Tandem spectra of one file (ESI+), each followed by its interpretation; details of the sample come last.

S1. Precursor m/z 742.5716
742.5632: 11%
724.5998: 13%
724.5283: 10%
601.5182: 100% <C39H69O4+ (C3H12NO3P lost)>
434.2128: 10%
425.4729: 10%
320.8768: 10%
314.7057: 9%
311.2936: 20% <C20H39O2+>
252.7881: 11%
218.0169: 9%
215.8415: 9%
198.2397: 8%
184.0731: 67% <C5H15NO4P+>
184.0234: 9%
136.0342: 6%
135.1169: 7% <C10H15+>
131.0195: 7%
126.1197: 7%
126.0048: 7%
119.8712: 7%
95.0853: 7% <C7H11+>
ID: Level 3: PC O-34:3 | C42H80NO7P | [M+H]+. Elutes at 7.2 min. CE 35.

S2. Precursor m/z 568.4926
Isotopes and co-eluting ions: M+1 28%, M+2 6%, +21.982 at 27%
550.5189: 6%
344.2794: 37% <C19H38NO4+>
326.2685: 100% <C19H36NO3+>
298.2731: 5% <C18H36NO2+>
280.2633: 7% <C18H34NO+>
264.2682: 8% <C18H34N+>
251.2365: 9% <C17H31O+>
233.2259: 11% <C17H29+>
177.1118: 5%
149.1321: 6% <C11H17+>
135.1164: 7% <C10H15+>
133.0855: 10%
121.1008: 9% <C9H13+>
111.1165: 6% <C8H15+>
109.1008: 6% <C8H13+>
97.1008: 9% <C7H13+>
95.0852: 9% <C7H11+>
89.0594: 15%
83.0852: 6% <C6H11+>
81.0695: 8% <C6H9+>
76.0390: 47% <C2H6NO2+>
73.0281: 3%
ID: C34H66NO5+; most likely C34H65NO5 as [M+H]+. No structure assigned. Class: Carboxylic acids and derivatives. Confidence 1.00. Elutes at 7.2 min. CE 35.
Structure candidates for C34H65NO5 [M+H]+, most likely first: CC(C)CCCCCCCCCCCC(=O)OC(CCCCCCCCCCCC(C)C)CC(=O)NCC(=O)O 0.48; none of these 0.52

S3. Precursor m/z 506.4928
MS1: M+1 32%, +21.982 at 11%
506.4931: 12% <C33H64NO2+ precursor>
488.4837: 3%
282.2794: 1%
268.2630: 14% <C17H34NO+>
264.2681: 19% <C18H34N+>
256.2628: 2%
252.2679: 1%
250.2525: 100% <C17H32N+>
250.2312: 1%
238.2525: 10% <C16H32N+>
236.2372: 2%
177.1119: 2%
133.0855: 5%
95.0852: 3%
93.0697: 1%
89.0594: 6%
85.1010: 2%
82.0648: 4%
81.0697: 2%
79.0540: 1%
73.0281: 2%
71.0852: 3%
ID: Composition C33H64NO2+; not identified further. Class: Sphingolipids. Confidence 1.00. Elutes at 7.2 min. CE 35.

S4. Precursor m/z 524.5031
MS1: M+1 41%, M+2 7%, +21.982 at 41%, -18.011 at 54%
506.4922: 26% <C33H64NO2+ (H2O lost)>
488.4823: 6% <C33H62NO+ (2 H2O lost)>
476.4819: 3%
282.2786: 2%
268.2629: 11% <C17H34NO+>
264.2680: 20% <C18H34N+>
256.2628: 2%
252.2683: 1%
250.2523: 100% <C17H32N+>
238.2524: 9% <C16H32N+>
236.2365: 3%
177.1118: 1%
133.0856: 2%
95.0852: 2%
89.0595: 3%
82.0649: 4%
ID: C33H66NO3+; most likely C33H65NO3 as [M+H]+. No structure assigned. Class: Sphingolipids. Confidence 0.96. Elutes at 7.2 min. CE 35.

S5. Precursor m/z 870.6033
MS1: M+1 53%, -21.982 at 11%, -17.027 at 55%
593.5493: 100% <C38H73O4+>
355.3210: 1%
239.2363: 1%
123.1163: 1%
109.1007: 3%
97.1008: 2%
95.0851: 4%
ID: Lipid: PI 35:0 (C44H85O13P, [M+NH4]+). Elutes at 7.3 min. CE 35.

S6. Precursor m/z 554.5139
536.5034: 21% <C34H66NO3+ (H2O lost)>
518.4929: 24% <C34H64NO2+ (2 H2O lost)>
506.4927: 10% <C33H64NO2+ (CH4O2 lost)>
327.2011: 3%
282.2787: 12% <C18H36NO+>
272.2580: 3%
264.2681: 100% <C18H34N+>
252.2681: 22% <C17H34N+>
250.2525: 5% <C17H32N+>
247.2419: 2%
241.2160: 2%
221.1374: 2%
177.1120: 2%
133.0854: 6%
103.0386: 3%
96.0805: 2%
95.0853: 2%
89.0594: 9%
87.0439: 2%
82.0648: 4%
81.0696: 2%
73.0282: 3%
ID: C34H68NO4+; most likely C34H67NO4 as [M+H]+. No structure assigned. Confidence 0.93. Elutes at 7.3 min. CE 35.

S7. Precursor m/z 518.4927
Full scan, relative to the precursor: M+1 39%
500.4824: 11% <C34H62NO+ (H2O lost)>
409.2708: 1%
312.3252: 3%
234.2211: 6% <C16H28N+>
224.2000: 2%
207.1739: 2%
206.1899: 100% <C14H24N+>
194.1900: 1%
151.0964: 1%
133.0856: 1%
108.0804: 5% <C7H10N+>
94.0648: 3%
89.0594: 5%
71.0852: 1%
ID: Composition C34H64NO2+; not identified further. Confidence 1.00. Elutes at 7.4 min. CE 35.

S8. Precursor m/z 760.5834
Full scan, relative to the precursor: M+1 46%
760.5833: 20% <C42H83NO8P+ precursor>
184.0730: 100% <C5H15NO4P+>
124.9995: 5% <C2H6O4P+>
86.0962: 6% <C5H12N+>
ID: C42H83NO8P+; most likely C42H82NO8P as [M+H]+. No structure assigned. Class: Glycerophospholipids. Confidence 0.94. Elutes at 7.4 min. CE 35.

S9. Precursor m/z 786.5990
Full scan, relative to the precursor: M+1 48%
786.5997: 21% <C44H85NO8P+ precursor>
184.0730: 100% <C5H15NO4P+>
124.9995: 6% <C2H6O4P+>
86.0962: 6% <C5H12N+>
ID: Composition C44H85NO8P+; not identified further. Class: Glycerophospholipids. Confidence 1.00. Elutes at 7.4 min. CE 35.

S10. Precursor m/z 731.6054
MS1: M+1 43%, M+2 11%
731.6106: 4% <C41H84N2O6P+ precursor>
590.5259: 3%
184.0743: 100% <C12H10NO+>
125.0004: 6% <C2H6O4P+>
86.0968: 8% <C5H12N+>
ID: Composition C41H84N2O6P+; not identified further. Class: Sphingolipids. Confidence 1.00. Elutes at 7.4 min. CE 35.

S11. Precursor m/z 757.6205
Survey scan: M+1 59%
757.6207: 5% <C43H86N2O6P+ precursor>
184.0730: 100% <C5H15NO4P+>
124.9995: 5% <C2H6O4P+>
86.0961: 5% <C5H12N+>
ID: Lipid SM 38:2;O2 (C43H85N2O6P, [M+H]+); chains and positions are not fixed. Confidence 0.96. Elutes at 7.5 min. CE 35.

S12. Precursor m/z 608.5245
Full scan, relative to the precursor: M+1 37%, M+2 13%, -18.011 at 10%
563.4661: 41% <C35H63O5+ (C2H7N lost)>
507.4041: 28% <C31H55O5+ (C6H15N lost)>
460.9526: 3%
432.0888: 2%
373.1643: 2%
348.0160: 2%
293.1743: 39% <C17H25O4+>
265.1794: 4%
260.7416: 2%
237.1117: 100% <C13H17O4+>
219.1011: 3%
209.1168: 100% <C12H17O3+>
191.1063: 10% <C12H15O2+>
181.0491: 13% <C9H9O4+>
163.1110: 3%
163.0384: 4%
153.0543: 10% <C8H9O3+>
139.0384: 3%
133.0856: 5%
119.0854: 2%
111.0438: 3%
89.0595: 7%
ID: Best ion formula, uncertain: C37H70NO5+. Confidence 0.59. Elutes at 7.6 min. CE 35.

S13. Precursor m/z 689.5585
672.4957: 3%
671.5476: 5% <C38H76N2O5P+ (H2O lost)>
628.5036: 5% <C36H71NO5P+ (C2H7NO lost)>
548.5390: 100% <C36H70NO2+ (C2H8NO4P lost)>
530.5284: 59% <C36H68NO+ (C2H10NO5P lost)>
504.3084: 5%
364.3571: 25% <C24H46NO+>
340.3563: 5% <C22H46NO+>
221.1380: 8%
208.2054: 38% <C14H26N+>
177.1116: 18%
134.0888: 3%
133.0854: 50%
121.1008: 5% <C9H13+>
117.0907: 4% <C6H13O2+>
109.1007: 3%
97.1008: 7% <C7H13+>
95.0852: 3%
89.0593: 74%
87.0437: 15% <C4H7O2+>
85.1008: 9% <C6H13+>
83.0851: 5% <C6H11+>
ID: C38H78N2O6P+; most likely C38H77N2O6P as [M+H]+. No structure assigned. Class: Organic phosphoric acids and derivatives. Confidence 0.96. Elutes at 7.7 min. CE 35.

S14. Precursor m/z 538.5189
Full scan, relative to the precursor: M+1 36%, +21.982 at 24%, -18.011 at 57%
520.5079: 15% <C34H66NO2+ (H2O lost)>
502.4977: 3%
490.4978: 1%
282.2787: 14% <C18H36NO+>
264.2681: 100% <C18H34N+>
256.2628: 1%
252.2682: 10% <C17H34N+>
250.2526: 4%
236.2368: 3%
208.2056: 2%
95.0853: 1%
82.0649: 3%
ID: Level 3: Cer 18:1;O2/16:0 | C34H67NO3 | [M+H]+. Elutes at 7.8 min. CE 35.

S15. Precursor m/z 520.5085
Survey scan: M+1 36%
520.5083: 15% <C34H66NO2+ precursor>
502.4987: 4%
490.4987: 2%
282.2788: 12% <C18H36NO+>
264.2682: 100% <C18H34N+>
256.2628: 1%
252.2682: 8% <C17H34N+>
250.2527: 3%
236.2369: 3%
208.2056: 3%
95.0853: 1%
82.0649: 3%
81.0696: 1%
ID: Composition C34H66NO2+; not identified further. Class: Sphingolipids. Confidence 1.00. Elutes at 7.8 min. CE 35.

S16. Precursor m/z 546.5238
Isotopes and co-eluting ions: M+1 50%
546.5247: 25% <C36H68NO2+ precursor>
528.5153: 6%
513.8365: 3%
396.2015: 2%
352.2227: 3%
315.1662: 3%
286.7515: 3%
282.2787: 13% <C18H36NO+>
280.2636: 4% <C18H34NO+>
264.2680: 100% <C18H34N+>
262.2523: 46% <C18H32N+>
252.2684: 7% <C17H34N+>
250.2517: 3%
185.1737: 3%
171.2160: 3%
158.8062: 2%
147.0647: 2%
96.0803: 2%
95.0852: 4% <C7H11+>
89.0594: 4%
82.0649: 3%
79.0540: 3%
ID: Composition C36H68NO2+; not identified further. Confidence 1.00. Elutes at 7.8 min. CE 35.

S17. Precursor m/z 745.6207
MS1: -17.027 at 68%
745.6248: 1% <C42H86N2O6P+ precursor>
687.4451: 3%
685.4370: 16%
665.4437: 1%
604.5392: 17% <C35H75NO4P+ (C7H11NO2 lost)>
595.7517: 1%
361.8129: 1%
257.2433: 1%
184.0731: 100% <C5H15NO4P+>
165.0912: 1%
133.0857: 1%
124.9995: 4% <C2H6O4P+>
86.0961: 6% <C5H12N+>
83.0601: 3%
ID: sphingomyelin; SM 37:1;O2; C42H85N2O6P; [M+H]+. Only the total of carbons and double bonds is known. Elutes at 7.9 min. CE 35.

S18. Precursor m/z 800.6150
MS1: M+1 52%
800.6159: 22% <C45H87NO8P+ precursor>
184.0731: 100% <C5H15NO4P+>
124.9996: 5% <C2H6O4P+>
86.0962: 5% <C5H12N+>
ID: C45H87NO8P+; most likely C45H86NO8P as [M+H]+. No structure assigned. Class: Glycerophospholipids. Confidence 0.98. Elutes at 8.0 min. CE 35.

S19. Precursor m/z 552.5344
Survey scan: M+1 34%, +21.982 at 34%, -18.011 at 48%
535.4563: 1%
534.5237: 26% <C35H68NO2+ (H2O lost)>
516.5131: 6% <C35H66NO+ (2 H2O lost)>
504.5136: 2%
282.2785: 12% <C18H36NO+>
278.2836: 2%
270.2786: 1%
268.2628: 1%
264.2679: 100% <C18H34N+>
252.2680: 9% <C17H34N+>
250.2524: 12% <C17H32N+>
95.0852: 1%
82.0648: 3%
81.0696: 1%
ID: Head-group and chain ions give ceramide: Cer 18:1;O2/17:0, C35H69NO3, [M+H]+. Double-bond positions are not determined. Elutes at 8.2 min. CE 35.

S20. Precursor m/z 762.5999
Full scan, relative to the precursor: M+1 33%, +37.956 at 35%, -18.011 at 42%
762.6008: 23% <C42H85NO8P+ precursor>
633.3966: 1%
529.6072: 1%
407.3362: 2%
232.2474: 1%
197.0806: 2%
184.0730: 100% <C5H15NO4P+>
133.0858: 1%
124.9994: 5% <C2H6O4P+>
95.0851: 1%
89.0593: 1%
86.0961: 5% <C5H12N+>
ID: Lipid: PC 34:0 (C42H84NO8P, [M+H]+). Elutes at 8.2 min. CE 35.

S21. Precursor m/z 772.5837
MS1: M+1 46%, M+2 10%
755.5847: 2%
727.6208: 5%
709.6145: 2%
617.5493: 100% <C40H73O4+ (C3H10NO4P lost)>
617.4883: 1%
429.3724: 3%
265.2520: 1%
184.0728: 7% <C5H15NO4P+>
177.1117: 1%
165.0906: 2%
135.1165: 1%
133.0855: 4%
123.1163: 1%
121.1007: 2%
109.1007: 2%
97.1008: 2%
95.0851: 4% <C7H11+>
89.0593: 4%
ID: Composition C43H83NO8P+; not identified further. Class: Glycerophospholipids. Confidence 0.99. Elutes at 8.2 min. CE 35.

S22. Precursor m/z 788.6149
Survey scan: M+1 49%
788.6147: 25% <C44H87NO8P+ precursor>
184.0730: 100% <C5H15NO4P+>
124.9995: 6% <C2H6O4P+>
86.0962: 6% <C5H12N+>
ID: Lipid PC 36:1 (C44H86NO8P, [M+H]+); chains and positions are not fixed. Confidence 0.95. Elutes at 8.3 min. CE 35.

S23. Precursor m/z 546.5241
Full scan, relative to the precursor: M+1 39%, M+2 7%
528.5126: 19% <C36H66NO+ (H2O lost)>
340.3568: 1%
312.3246: 1%
234.2211: 32% <C16H28N+>
224.2008: 1%
206.1898: 100% <C14H24N+>
194.1898: 1%
108.0805: 5% <C7H10N+>
105.0696: 1%
94.0648: 4% <C6H8N+>
93.0697: 1%
91.0540: 1%
81.0698: 1%
ID: Composition C36H68NO2+; not identified further. Confidence 1.00. Elutes at 8.3 min. CE 35.

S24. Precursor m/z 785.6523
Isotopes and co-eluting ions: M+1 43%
785.6543: 5% <C45H90N2O6P+ precursor>
184.0730: 100% <C5H15NO4P+>
124.9995: 6% <C2H6O4P+>
86.0961: 6% <C5H12N+>
ID: Lipid SM 40:2;O2 (C45H89N2O6P, [M+H]+); chains and positions are not fixed. Confidence 0.97. Elutes at 8.4 min. CE 35.

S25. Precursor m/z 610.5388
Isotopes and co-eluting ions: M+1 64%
592.5663: 10%
578.5514: 7%
575.5024: 100% <C37H67O4+ (H2O + NH3 lost)>
565.5664: 30%
548.5389: 20% <C36H70NO2+ (CH2O3 lost)>
355.0697: 19%
339.2896: 18% <C21H39O3+>
337.2733: 54% <C21H37O3+>
327.3369: 10%
313.2730: 80% <C19H37O3+>
311.2936: 13% <C20H39O2+>
311.2570: 14% <C19H35O3+>
310.3102: 35% <C20H40NO+>
299.0605: 9%
282.2788: 38% <C18H36NO+>
281.2947: 7%
264.2681: 38% <C18H34N+>
95.0852: 20% <C7H11+>
91.0570: 9%
89.0595: 8%
85.1010: 9% <C6H13+>
81.0696: 20% <C6H9+>
ID: Composition C37H72NO5+; not identified further. Class: Glycerolipids. Confidence 1.00. Elutes at 8.5 min. CE 35.

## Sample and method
Sample origin: Homo sapiens
Instrument: Obitrap ID-X Tribrid
Sample: material: tibial bone; clinical group: deceased body donor; method: reversed-phase C18, positive ESI, lipidomics; time: 219 days post-mortem; decomposition stage: Skeletonised
Project: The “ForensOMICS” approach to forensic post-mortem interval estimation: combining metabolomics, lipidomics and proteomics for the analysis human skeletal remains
